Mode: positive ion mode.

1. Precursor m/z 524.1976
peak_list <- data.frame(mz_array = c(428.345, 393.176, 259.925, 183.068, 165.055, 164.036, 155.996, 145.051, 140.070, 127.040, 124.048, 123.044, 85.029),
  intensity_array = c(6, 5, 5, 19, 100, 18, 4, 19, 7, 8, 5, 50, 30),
  ion = c(NA, NA, NA, "C12H9NO+•", "C9H9O3+", NA, NA, NA, NA, "C6H7O3+", NA, "C7H7O2+", "C4H5O2+"))
[M+NH4]+ of C21H30O14. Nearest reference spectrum Perseitol Heptaacetate, CC(=O)OCC(OC(C)=O)C(OC(C)=O)C(OC(C)=O)C(OC(C)=O)C(COC(C)=O)OC(C)=O; the fit is partial, so an isomer is as likely. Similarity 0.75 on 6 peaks. RT 1.2 min.

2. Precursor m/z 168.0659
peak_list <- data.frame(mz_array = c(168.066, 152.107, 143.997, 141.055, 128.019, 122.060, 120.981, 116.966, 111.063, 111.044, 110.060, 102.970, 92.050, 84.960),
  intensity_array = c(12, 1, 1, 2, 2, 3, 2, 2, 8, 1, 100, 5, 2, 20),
  ion = c("C8H10NO3+ precursor", NA, NA, NA, NA, NA, NA, NA, NA, NA, "C6H8NO+ (C2H2O2 lost)", NA, NA, NA))
Ion C8H10NO3+, likely [M+H]+ of C8H9NO3; structure open. Confidence 0.99. RT 1.2 min.

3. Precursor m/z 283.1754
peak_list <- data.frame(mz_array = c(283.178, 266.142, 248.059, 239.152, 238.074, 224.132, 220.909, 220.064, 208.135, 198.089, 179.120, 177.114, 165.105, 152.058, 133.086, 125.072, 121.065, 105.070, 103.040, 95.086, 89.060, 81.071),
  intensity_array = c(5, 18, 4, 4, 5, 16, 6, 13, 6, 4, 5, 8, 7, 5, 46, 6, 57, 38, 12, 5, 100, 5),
  ion = c("C12H27O7+ precursor", NA, NA, NA, NA, NA, NA, NA, NA, NA, NA, NA, NA, NA, NA, NA, "C8H9O+ (C4H18O6 lost)", "C8H9+ (C4H18O7 lost)", "C4H7O3+ (C8H20O4 lost)", "C7H11+ (C5H16O7 lost)", "C4H9O2+ (C8H18O5 lost)", "C6H9+"))
Composition C12H27O7+; not identified further. Class: Organooxygen compounds. Possibly formed in the source. Confidence 1.00. RT 1.5 min.

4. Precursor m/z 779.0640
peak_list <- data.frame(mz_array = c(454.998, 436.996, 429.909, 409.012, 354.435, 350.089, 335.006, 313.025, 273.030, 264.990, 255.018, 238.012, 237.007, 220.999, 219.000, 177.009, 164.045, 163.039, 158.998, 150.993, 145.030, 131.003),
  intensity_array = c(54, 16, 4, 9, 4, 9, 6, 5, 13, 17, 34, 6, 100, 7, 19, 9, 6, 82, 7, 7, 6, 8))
No confident match or formula. RT 1.6 min.

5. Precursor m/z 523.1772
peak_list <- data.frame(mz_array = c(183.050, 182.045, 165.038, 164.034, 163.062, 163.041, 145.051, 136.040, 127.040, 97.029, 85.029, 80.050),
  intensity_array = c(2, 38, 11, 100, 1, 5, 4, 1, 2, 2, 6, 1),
  ion = c(NA, "C8H8NO4+", NA, "C8H6NO3+", NA, NA, NA, NA, NA, NA, "C4H5O2+", NA))
DIBOA + O-Hex-Hex, O=C1C(OC2OC(CO)C(OC3OC(CO)C(O)C(O)C3O)C(O)C2O)Oc2ccccc2N1O or a close isomer (C20H27NO14, [M+NH4]+). Class: Benzoxazines. Confidence 0.90. RT 1.6 min.
Chance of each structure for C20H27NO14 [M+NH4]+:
37% DIBOA + O-Hex-Hex, O=C1C(OC2OC(CO)C(OC3OC(CO)C(O)C(O)C3O)C(O)C2O)Oc2ccccc2N1O
3% O=C1C(OC2OC(COC3OC(CO)C(O)C(O)C3O)C(O)C(O)C2O)Oc2ccccc2N1O (in silico)
60% something else

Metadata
Organism or sample type: Zea mays
Instrument: Q-Exactive
Preparation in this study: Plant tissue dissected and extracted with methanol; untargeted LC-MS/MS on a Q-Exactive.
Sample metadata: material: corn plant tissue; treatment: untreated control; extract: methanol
Data set: Corn-Bacillus Interaction V
Accession: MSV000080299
